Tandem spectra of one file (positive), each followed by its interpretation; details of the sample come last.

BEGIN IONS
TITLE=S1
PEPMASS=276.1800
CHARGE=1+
93.070 126 C7H9+
95.049 186 C6H7O+
95.086 185 C7H11+
97.065 340 C6H9O+
99.044 504 C5H7O2+
101.060 212 C5H9O2+
107.085 130 C8H11+
109.065 170 C7H9O+
111.080 363 C7H11O+
119.086 112 C9H11+
121.101 107
123.081 183
127.075 175 C7H11O2+
135.080 130 C9H11O+
139.075 217 C8H11O2+
145.101 113 C11H13+
149.096 113 C10H13O+
153.091 188
155.107 313 C9H15O2+
159.117 188 C12H15+
163.111 226 C11H15O+
177.127 220 C12H17O+ (loss of CH9NO4)
181.086 186 C10H13O3+ (loss of C3H13NO2)
181.122 101 C11H17O2+ (loss of C2H9NO3)
187.112 160 C13H15O+ (loss of H11NO4)
195.102 126 C11H15O3+ (loss of C2H11NO2)
195.138 132 C12H19O2+ (loss of CH7NO3)
199.097 130 C10H15O4+ (loss of C3H11NO)
205.122 615 C13H17O2+ (loss of H9NO3)
211.133 261 C12H19O3+ (loss of CH7NO2)
223.100 158
223.133 999 C13H19O3+ (loss of 2 H2O + NH3)
241.107 368
241.143 919 C13H21O4+ (loss of H2O + NH3)
259.117 138
259.153 318 C13H23O5+ (loss of NH3)
END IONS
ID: Likely formula C13H22O5 ([M+NH4]+, ion C13H26NO5+). Confidence 0.99. Retention time: 2.0 min.

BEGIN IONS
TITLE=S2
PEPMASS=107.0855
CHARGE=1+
64.955 13
65.039 72 C5H5+ (loss of C3H6)
67.055 62 C5H7+ (loss of C3H4)
79.054 986 C6H7+ (loss of C2H4)
80.058 12
91.054 999 C7H7+ (loss of CH4)
92.057 28
92.062 35
95.049 64
105.045 11
105.070 415
107.086 854 precursor
END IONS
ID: The ion is C8H11+. Confidence 1.00. Retention time: 2.0 min.

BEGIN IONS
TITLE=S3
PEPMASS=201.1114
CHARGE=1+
56.965 151
67.055 161 C5H7+
69.070 203 C5H9+
71.049 406 C4H7O+
81.070 475 C6H9+
83.049 130 C5H7O+
85.065 179 C5H9O+
93.070 273 C7H9+
95.049 214 C6H7O+
95.086 583 C7H11+
97.065 495 C6H9O+
99.044 999 C5H7O2+
99.081 342 C6H11O+
109.065 202 C7H9O+ (loss of C3H8O3)
109.101 257 C8H13+ (loss of C2H4O4)
111.080 147 C7H11O+ (loss of C3H6O3)
113.060 132 C6H9O2+ (loss of C4H8O2)
113.096 185 C7H13O+ (loss of C3H4O3)
119.086 547 C9H11+ (loss of CH6O4)
123.081 628
125.060 311 C7H9O2+ (loss of C3H8O2)
127.075 465 C7H11O2+ (loss of C3H6O2)
128.951 180
131.974 248
137.096 582 C9H13O+ (loss of CH2O2 + H2O)
137.132 129
141.091 354 C8H13O2+ (loss of C2H4O2)
146.961 129
147.080 194 C10H11O+ (loss of 3 H2O)
149.985 131
155.107 483 C9H15O2+ (loss of CH2O2)
155.975 155
165.091 644 C10H13O2+ (loss of 2 H2O)
180.090 144
183.102 717 C10H15O3+ (loss of H2O)
183.138 180
END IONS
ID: Likely formula C10H16O4 ([M+H]+, ion C10H17O4+). Confidence 0.87. Retention time: 2.0 min.
Possible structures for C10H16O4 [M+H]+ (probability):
6,9-dioxo-decanoic acid, CC(=O)CCC(=O)CCCCC(=O)O: 31%
something else: 69%

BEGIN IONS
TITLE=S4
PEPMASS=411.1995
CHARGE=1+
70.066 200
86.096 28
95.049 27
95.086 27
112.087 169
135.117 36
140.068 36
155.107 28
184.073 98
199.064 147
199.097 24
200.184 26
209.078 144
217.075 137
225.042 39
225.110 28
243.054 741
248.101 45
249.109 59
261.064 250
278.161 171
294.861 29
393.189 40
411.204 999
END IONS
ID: No confident match or formula. Retention time: 2.1 min.

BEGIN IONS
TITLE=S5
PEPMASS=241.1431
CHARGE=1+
71.049 193 C4H7O+
81.070 70 C6H9+
85.065 65 C5H9O+
93.070 69 C7H9+
95.049 111 C6H7O+
95.086 86 C7H11+
97.065 127 C6H9O+
99.044 999 C5H7O2+
99.080 99 C6H11O+
107.086 110 C8H11+
109.065 154 C7H9O+
111.080 173 C7H11O+
113.060 65 C6H9O2+
119.086 71 C9H11+
121.065 58 C8H9O+
121.101 62
123.080 172
125.060 71 C7H9O2+
125.096 70
127.075 123 C7H11O2+
135.080 146 C9H11O+
137.096 78 C9H13O+
141.091 110 C8H13O2+
145.101 78 C11H13+ (loss of C2H8O4)
153.091 61 C9H13O2+ (loss of C4H8O2)
159.117 63 C12H15+ (loss of CH6O4)
163.112 157 C11H15O+ (loss of C2H6O3)
165.091 102 C10H13O2+ (loss of C3H8O2)
177.091 68 C11H13O2+ (loss of C2H8O2)
177.127 72 C12H17O+ (loss of CH2O2 + H2O)
181.086 79 C10H13O3+ (loss of C3H8O)
181.122 90 C11H17O2+ (loss of C2H4O2)
193.122 60 C12H17O2+ (loss of CH4O2)
205.122 225 C13H17O2+ (loss of 2 H2O)
223.133 340 C13H19O3+ (loss of H2O)
241.142 241 precursor
END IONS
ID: The ion is C13H21O4+. Confidence 0.99. Retention time: 2.1 min.

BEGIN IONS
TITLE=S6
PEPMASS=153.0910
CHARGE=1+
55.018 87 C3H3O+ (loss of C6H10O)
55.055 90 C4H7+ (loss of C5H6O2)
56.965 161
65.039 150 C5H5+ (loss of C4H8O2)
67.055 106 C5H7+ (loss of C4H6O2)
79.054 468 C6H7+ (loss of C3H6O2)
81.070 223 C6H9+ (loss of C3H4O2)
91.054 146 C7H7+ (loss of C2H6O2)
93.034 135 C6H5O+ (loss of C3H8O)
93.070 806 C7H9+ (loss of C2H4O2)
95.049 429 C6H7O+ (loss of C3H6O)
95.086 63 C7H11+ (loss of C2H2O2)
97.101 65 C7H13+ (loss of C2O2)
103.023 99
107.086 570 C8H11+ (loss of CH2O2)
108.081 91
109.041 109
109.065 142 C7H9O+ (loss of C2H4O)
109.101 66 C8H13+ (loss of CO2)
111.044 999 C6H7O2+ (loss of C3H6)
111.080 520 C7H11O+ (loss of C2H2O)
112.028 168
117.038 223
117.070 94 C9H9+ (loss of 2 H2O)
118.046 77
122.031 340
124.084 122
125.060 594 C7H9O2+ (loss of C2H4)
125.096 422
126.044 182
126.091 263
131.036 447
135.080 477 C9H11O+ (loss of H2O)
136.076 66
140.041 89
153.091 376 precursor
END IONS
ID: The ion is C9H13O2+. Confidence 0.99. Retention time: 2.1 min.

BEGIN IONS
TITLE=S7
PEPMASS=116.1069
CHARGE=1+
56.965 66
57.034 16 C3H5O+ (loss of C3H9N)
57.070 25 C4H9+ (loss of C2H5NO)
69.070 20 C5H9+ (loss of CH5NO)
70.065 6
71.049 14 C4H7O+ (loss of C2H7N)
71.086 159 C5H11+ (loss of CH3NO)
74.060 222 C3H8NO+ (loss of C3H6)
81.070 6
86.060 18 C4H8NO+ (loss of C2H6)
88.076 149 C4H10NO+ (loss of C2H4)
98.096 8
99.080 32 C6H11O+ (loss of NH3)
116.107 999 precursor
END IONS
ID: The ion is C6H14NO+. Likely class: Fatty Acyls. Confidence 1.00. Retention time: 2.1 min.

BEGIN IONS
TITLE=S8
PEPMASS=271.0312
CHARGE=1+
65.039 11
68.050 27
92.049 182 C6H6N+
108.044 324 C6H6NO+
110.060 28 C6H8NO+
116.028 26 C3H6N3S+
156.011 999 C6H6NO2S+
157.015 20
271.031 99 precursor
END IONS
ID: [M+H]+ of sulfamethizole (C9H10N4O2S2); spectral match. O=S(=O)(Nc1nnc(C)s1)c1ccc(N)cc1 Regioisomers cannot be ruled out by MS2. Retention time: 2.1 min.

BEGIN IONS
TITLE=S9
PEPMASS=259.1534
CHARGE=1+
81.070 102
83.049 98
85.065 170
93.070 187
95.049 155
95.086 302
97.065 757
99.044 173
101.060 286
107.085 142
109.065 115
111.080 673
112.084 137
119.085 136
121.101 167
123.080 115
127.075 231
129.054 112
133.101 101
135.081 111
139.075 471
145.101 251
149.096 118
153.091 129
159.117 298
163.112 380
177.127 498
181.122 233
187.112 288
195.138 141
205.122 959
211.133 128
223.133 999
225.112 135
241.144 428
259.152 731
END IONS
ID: No annotation. Retention time: 2.1 min.

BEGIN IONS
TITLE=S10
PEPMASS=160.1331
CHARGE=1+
56.965 30
62.061 999 C2H8NO+ (loss of C6H10O)
63.064 11
71.086 342 C5H11+ (loss of C3H7NO2)
72.937 30
81.070 24
90.948 18
91.054 32
95.086 30
97.065 53 C6H9O+ (loss of C2H9NO)
99.080 211 C6H11O+ (loss of C2H7NO)
100.076 12
105.070 29
113.964 128
114.971 11
116.055 17
117.070 12
119.086 19
123.080 10
125.060 18
128.031 10
129.039 11
129.070 32
131.086 49
131.974 65
137.036 13
137.987 23
138.034 12
138.044 16
141.091 23
142.123 65 C8H16NO+ (loss of H2O)
143.107 173 C8H15O2+ (loss of NH3)
144.110 10
160.133 52 precursor
END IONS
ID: The ion is C8H18NO2+. Likely class: Organonitrogen compounds. Confidence 1.00. Retention time: 2.1 min.

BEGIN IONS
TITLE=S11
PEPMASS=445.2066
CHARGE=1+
69.034 17
85.029 44 C4H5O2+
93.070 23
95.049 60 C6H7O+
105.070 45 C8H9+
111.044 159 C6H7O2+
119.085 52 C9H11+
121.101 27
123.080 32
131.085 29 C10H11+
133.065 26 C9H9O+
135.080 20 C9H11O+
145.101 55 C11H13+
147.080 61 C10H11O+
149.096 23
155.107 49
157.101 21 C12H13+
159.081 66 C11H11O+
159.117 74 C12H15+
161.096 20 C11H13O+
167.107 27
173.132 31 C13H17+
175.075 107 C11H11O2+
183.117 18 C14H15+
187.112 75 C13H15O+
189.091 47 C12H13O2+
193.086 228 C11H13O3+
199.112 90 C14H15O+
201.127 39 C14H17O+
211.112 58 C15H15O+
217.122 80 C14H17O2+
229.122 62 C15H17O2+
235.133 28
247.133 220 C15H19O3+
265.143 999 C15H21O4+
266.146 51
END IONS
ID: [M+H]+ of C21H32O10; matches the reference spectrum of CC(C=CC1(O)C2(C)COC1(C)CC(OC1OC(CO)C(O)C(O)C1O)C2)=CC(=O)O. Regioisomers cannot be ruled out by MS2. Retention time: 2.1 min.

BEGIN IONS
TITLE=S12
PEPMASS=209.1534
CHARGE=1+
69.034 152 C4H5O+
69.070 144 C5H9+
71.049 999 C4H7O+
81.070 277 C6H9+
84.960 559
85.065 252 C5H9O+
93.070 485 C7H9+
95.086 251 C7H11+
99.044 809 C5H7O2+
99.080 708 C6H11O+
105.070 438 C8H9+
107.086 509 C8H11+
109.065 372 C7H9O+
109.101 223 C8H13+
111.081 208 C7H11O+ (loss of C6H10O)
119.086 699 C9H11+ (loss of C4H10O2)
121.101 426
123.080 579
125.096 245
127.075 279 C7H11O2+ (loss of C6H10)
131.086 587 C10H11+ (loss of C3H10O2)
133.101 904
135.080 176 C9H11O+ (loss of C4H10O)
143.997 148
145.101 203 C11H13+ (loss of C2H8O2)
149.096 524 C10H13O+ (loss of C3H8O)
149.133 305 C11H17+ (loss of C2H4O2)
150.100 184
151.076 282 C9H11O2+ (loss of C4H10)
151.112 989 C10H15O+ (loss of C3H6O)
153.091 392 C9H13O2+ (loss of C4H8)
163.112 151 C11H15O+ (loss of C2H6O)
173.133 493 C13H17+ (loss of 2 H2O)
191.106 181
191.143 329 C13H19O+ (loss of H2O)
209.153 454 precursor
END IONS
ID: The ion is C13H21O2+. Confidence 1.00. Retention time: 2.1 min.

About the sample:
Sample origin: Homo sapiens
MS platform: Q Exactive
Study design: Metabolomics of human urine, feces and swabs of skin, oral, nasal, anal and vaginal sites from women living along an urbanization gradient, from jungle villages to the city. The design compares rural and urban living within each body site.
Extract: ethanol-water (9:1)
Method: C18 positive ESI, Q Exactive
Clinical group: healthy
Material: anal region
Dataset: Amerindians UrbanizationGradient
